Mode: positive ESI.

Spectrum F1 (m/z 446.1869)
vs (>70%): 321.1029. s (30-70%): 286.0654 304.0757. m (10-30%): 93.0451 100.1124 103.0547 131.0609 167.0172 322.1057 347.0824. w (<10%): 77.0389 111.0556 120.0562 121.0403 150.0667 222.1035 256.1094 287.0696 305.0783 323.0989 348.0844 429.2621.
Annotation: Likely formula C21H27N5O4S ([M+H]+, ion C21H28N5O4S+). Likely class: Benzene and substituted derivatives. Confidence 0.99. RT 12.2 min.
Fragment ions: 77.0389 = C6H5+; 93.0451 = C5H5N2+; 100.1124 = C6H14N+; 103.0547 = C8H7+; 111.0556 = C5H7N2O+; 120.0562 = C6H6N3+; 121.0403 = C6H5N2O+; 131.0609 = C8H7N2+; 167.0172 = C8H7O2S+; 286.0654 = C14H12N3O2S+ loss of C7H16N2O2; 304.0757 = C14H14N3O3S+ loss of C7H14N2O; 321.1029 = C14H17N4O3S+ loss of C7H11NO; 347.0824 = C15H15N4O4S+ loss of C6H13N

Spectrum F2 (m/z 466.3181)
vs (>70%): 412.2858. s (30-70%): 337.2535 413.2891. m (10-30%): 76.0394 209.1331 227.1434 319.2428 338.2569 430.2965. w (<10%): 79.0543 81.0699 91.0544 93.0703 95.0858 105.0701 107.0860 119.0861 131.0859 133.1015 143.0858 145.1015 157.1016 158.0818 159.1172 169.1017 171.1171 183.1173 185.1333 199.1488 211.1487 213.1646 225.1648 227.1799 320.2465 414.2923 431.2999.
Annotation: glycocholic acid, C26H43NO6, [M+H]+, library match (level 2). SMILES CC(CCC(=O)NCC(=O)O)C1CCC2C3C(O)CC4CC(O)CCC4(C)C3CC(O)C12C. Class: Lipids and lipid-like molecules / Steroids and steroid derivatives. RT 12.1 min.
Fragment ions: 76.0394 = C2H6NO2+; 79.0543 = C6H7+; 81.0699 = C6H9+; 93.0703 = C7H9+; 95.0858 = C7H11+; 105.0701 = C8H9+; 107.0860 = C8H11+; 119.0861 = C9H11+; 131.0859 = C10H11+; 133.1015 = C10H13+; 143.0858 = C11H11+; 145.1015 = C11H13+; 157.1016 = C12H13+; 158.0818 = C7H12NO3+; 159.1172 = C12H15+; 169.1017 = C13H13+; 171.1171 = C13H15+; 183.1173 = C14H15+; 185.1333 = C14H17+; 199.1488 = C15H19+; 209.1331 = C16H17+; 211.1487 = C16H19+; 213.1646 = C16H21+; 225.1648 = C17H21+; 227.1434 = C16H19O+; 227.1799 = C17H23+; 319.2428 = C24H31+ loss of C2H13NO6; 337.2535 = C24H33O+ loss of C2H11NO5; 412.2858 = C26H38NO3+ loss of 3 H2O; 430.2965 = C26H40NO4+ loss of 2 H2O

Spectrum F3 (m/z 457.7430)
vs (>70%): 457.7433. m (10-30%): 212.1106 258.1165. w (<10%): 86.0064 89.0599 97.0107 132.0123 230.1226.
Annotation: Unknown. RT 10.7 min.

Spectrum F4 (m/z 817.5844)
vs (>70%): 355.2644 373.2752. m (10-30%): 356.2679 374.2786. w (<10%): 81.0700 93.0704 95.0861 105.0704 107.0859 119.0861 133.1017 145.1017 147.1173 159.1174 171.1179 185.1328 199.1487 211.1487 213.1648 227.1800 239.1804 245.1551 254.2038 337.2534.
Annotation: Composition C48H81O10+; not identified further. Likely class: Steroids and steroid derivatives. Confidence 1.00. RT 13.0 min.
Fragment ions: 95.0861 = C7H11+; 105.0704 = C8H9+; 107.0859 = C8H11+; 119.0861 = C9H11+; 133.1017 = C10H13+; 145.1017 = C11H13+; 159.1174 = C12H15+; 185.1328 = C14H17+; 199.1487 = C15H19+; 213.1648 = C16H21+; 227.1800 = C17H23+; 239.1804 = C18H23+; 337.2534 = C24H33O+; 355.2644 = C24H35O2+; 373.2752 = C24H37O3+
Candidates for C24H40O5 [2M+H]+, with the chance of each: cholic acid, CC(CCC(=O)O)C1CCC2C3C(O)CC4CC(O)CCC4(C)C3CC(O)C12C, p=30%; not listed, p=70%

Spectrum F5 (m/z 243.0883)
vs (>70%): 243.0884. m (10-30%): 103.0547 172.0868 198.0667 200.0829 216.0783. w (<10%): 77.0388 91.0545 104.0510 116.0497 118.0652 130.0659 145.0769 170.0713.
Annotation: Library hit: lumichrome; C12H10N4O2; [M+H]+; Cc1cc2nc3[nH]c(=O)[nH]c(=O)c3nc2cc1C. Class: Organoheterocyclic compounds > Pteridines and derivatives. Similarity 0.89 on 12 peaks. RT 9.2 min.
Fragment ions: 91.0545 = C7H7+ loss of C5H4N4O2; 103.0547 = C8H7+ loss of C4H4N4O2; 116.0497 = C8H6N+ loss of C4H5N3O2; 118.0652 = C8H8N+ loss of C4H3N3O2; 130.0659 = C9H8N+ loss of C3H3N3O2; 145.0769 = C9H9N2+ loss of C3H2N2O2; 170.0713 = C10H8N3+ loss of C2H3NO2; 172.0868 = C10H10N3+ loss of C2HNO2; 198.0667 = C11H8N3O+ loss of CH3NO; 200.0829 = C11H10N3O+ loss of HNCO; 216.0783 = C11H10N3O2+ loss of HCN; 243.0884 = precursor

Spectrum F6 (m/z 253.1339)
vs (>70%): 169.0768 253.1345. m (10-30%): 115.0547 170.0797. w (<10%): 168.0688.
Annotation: Likely formula C16H16N2O ([M+H]+, ion C16H17N2O+). Confidence 0.78. RT 8.7 min.
Fragment ions: 115.0547 = C9H7+ loss of C7H10N2O; 169.0768 = C11H9N2+ loss of C5H8O; 253.1345 = precursor

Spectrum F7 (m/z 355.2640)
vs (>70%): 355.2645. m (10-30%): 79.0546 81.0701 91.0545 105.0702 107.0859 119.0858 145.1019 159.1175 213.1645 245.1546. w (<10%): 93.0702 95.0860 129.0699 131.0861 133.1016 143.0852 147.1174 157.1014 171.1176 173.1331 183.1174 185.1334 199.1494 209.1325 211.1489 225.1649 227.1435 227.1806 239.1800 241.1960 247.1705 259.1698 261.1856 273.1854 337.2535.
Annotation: Composition C24H35O2+; not identified further. Likely class: Steroids and steroid derivatives. Confidence 1.00. RT 13.1 min.
Fragment ions: 79.0546 = C6H7+; 81.0701 = C6H9+; 91.0545 = C7H7+; 93.0702 = C7H9+; 95.0860 = C7H11+; 105.0702 = C8H9+; 107.0859 = C8H11+; 119.0858 = C9H11+; 129.0699 = C10H9+; 131.0861 = C10H11+; 133.1016 = C10H13+; 143.0852 = C11H11+; 145.1019 = C11H13+; 147.1174 = C11H15+; 157.1014 = C12H13+ loss of C12H22O2; 159.1175 = C12H15+ loss of C12H20O2; 171.1176 = C13H15+ loss of C11H20O2; 173.1331 = C13H17+ loss of C11H18O2; 183.1174 = C14H15+ loss of C10H20O2; 185.1334 = C14H17+ loss of C10H18O2; 199.1494 = C15H19+ loss of C9H16O2; 209.1325 = C16H17+ loss of C8H18O2; 211.1489 = C16H19+ loss of C8H16O2; 213.1645 = C16H21+ loss of C8H14O2; 225.1649 = C17H21+ loss of C7H14O2; 227.1435 = C16H19O+ loss of C8H16O; 227.1806 = C17H23+ loss of C7H12O2; 239.1800 = C18H23+ loss of C6H12O2; 241.1960 = C18H25+ loss of C6H10O2; 245.1546 = C16H21O2+ loss of C8H14; 247.1705 = C16H23O2+ loss of C8H12; 259.1698 = C17H23O2+ loss of C7H12; 261.1856 = C17H25O2+ loss of C7H10; 273.1854 = C18H25O2+ loss of C6H10; 337.2535 = C24H33O+ loss of H2O; 355.2645 = precursor

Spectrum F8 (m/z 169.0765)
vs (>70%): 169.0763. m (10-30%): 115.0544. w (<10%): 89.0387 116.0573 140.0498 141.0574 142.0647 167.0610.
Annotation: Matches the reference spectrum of Norharman. Formula C11H8N2, ion [M+H]+, structure c1ccc2c(c1)[nH]c1cnccc12. Belongs to Indoles and derivatives. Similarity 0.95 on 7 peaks. RT 7.7 min.
Fragment ions: 89.0387 = C7H5+ loss of C4H4N2; 115.0544 = C9H7+ loss of C2H2N2; 140.0498 = C10H6N+ loss of CH3N; 142.0647 = C10H8N+ loss of HCN; 169.0763 = precursor

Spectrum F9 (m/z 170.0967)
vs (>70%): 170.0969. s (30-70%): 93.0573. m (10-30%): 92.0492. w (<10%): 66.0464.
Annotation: Composition C12H12N+; not identified further. Confidence 1.00. RT 14.1 min.
Fragment ions: 92.0492 = C6H6N+ loss of C6H6; 93.0573 = C6H7N+•; 170.0969 = precursor

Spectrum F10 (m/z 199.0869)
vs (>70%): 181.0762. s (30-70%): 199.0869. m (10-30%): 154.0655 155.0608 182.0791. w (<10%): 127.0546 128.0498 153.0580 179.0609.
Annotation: Likely formula C12H10N2O ([M+H]+, ion C12H11N2O+). Confidence 0.99. RT 7.6 min.
Fragment ions: 127.0546 = C10H7+ loss of C2H4N2O; 128.0498 = C9H6N+ loss of C3H5NO; 154.0655 = C11H8N+ loss of CH3NO; 155.0608 = C10H7N2+ loss of C2H4O; 181.0762 = C12H9N2+ loss of H2O; 199.0869 = precursor
Candidates for C12H10N2O [M+H]+, with the chance of each: OCc1nccc2c1[nH]c1ccccc12, p=19%; 9H-pyrido[3,4-b]indol-3-ylmethanol, OCc1cc2c(cn1)[nH]c1ccccc12, p=12%; not listed, p=69%

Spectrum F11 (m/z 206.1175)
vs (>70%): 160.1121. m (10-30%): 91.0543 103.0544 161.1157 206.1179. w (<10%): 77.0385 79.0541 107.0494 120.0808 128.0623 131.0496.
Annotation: Composition C12H16NO2+; not identified further. Likely class: Carboxylic acids and derivatives. Confidence 1.00. RT 7.6 min.
Fragment ions: 77.0385 = C6H5+ loss of C6H11NO2; 79.0541 = C6H7+ loss of C6H9NO2; 91.0543 = C7H7+ loss of C5H9NO2; 103.0544 = C8H7+ loss of C4H9NO2; 107.0494 = C7H7O+ loss of C5H9NO; 120.0808 = C8H10N+ loss of C4H6O2; 131.0496 = C9H7O+ loss of C3H9NO; 160.1121 = C11H14N+ loss of CH2O2; 206.1179 = precursor

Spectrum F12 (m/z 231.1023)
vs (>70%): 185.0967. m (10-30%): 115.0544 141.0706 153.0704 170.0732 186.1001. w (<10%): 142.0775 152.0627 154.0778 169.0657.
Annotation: Likely formula C14H14O3 ([M+H]+, ion C14H15O3+). Likely class: Naphthalenes. Confidence 1.00. RT 12.4 min.
Fragment ions: 115.0544 = C9H7+ loss of C5H8O3; 141.0706 = C11H9+ loss of C3H6O3; 153.0704 = C12H9+ loss of C2H6O3; 169.0657 = C12H9O+ loss of C2H6O2; 170.0732 = C12H10O+•; 185.0967 = C13H13O+ loss of CH2O2

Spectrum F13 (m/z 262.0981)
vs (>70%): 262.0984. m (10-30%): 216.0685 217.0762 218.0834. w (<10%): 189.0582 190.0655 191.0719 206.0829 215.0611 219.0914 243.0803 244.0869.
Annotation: Likely formula C16H11N3O ([M+H]+, ion C16H12N3O+). Confidence 0.97. RT 8.3 min.
Fragment ions: 190.0655 = C14H8N+ loss of C2H4N2O; 216.0685 = C15H8N2+•; 217.0762 = C15H9N2+ loss of CH3NO; 218.0834 = C15H10N2+•; 219.0914 = C15H11N2+ loss of HNCO; 244.0869 = C16H10N3+ loss of H2O; 262.0984 = precursor
Candidates for C16H11N3O [M+H]+, with the chance of each: 10H-indolo[3,2-b]quinoline-11-carboxamide, NC(=O)c1c2ccccc2nc2c1[nH]c1ccccc12, p=25%; not listed, p=75%

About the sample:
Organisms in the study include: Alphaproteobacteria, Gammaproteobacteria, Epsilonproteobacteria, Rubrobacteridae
Instrument: maXis
Run details: material: bacterial cells; method: C18 reversed phase, positive ESI, maXis QToF; extract: acetone extract of biomass
Study: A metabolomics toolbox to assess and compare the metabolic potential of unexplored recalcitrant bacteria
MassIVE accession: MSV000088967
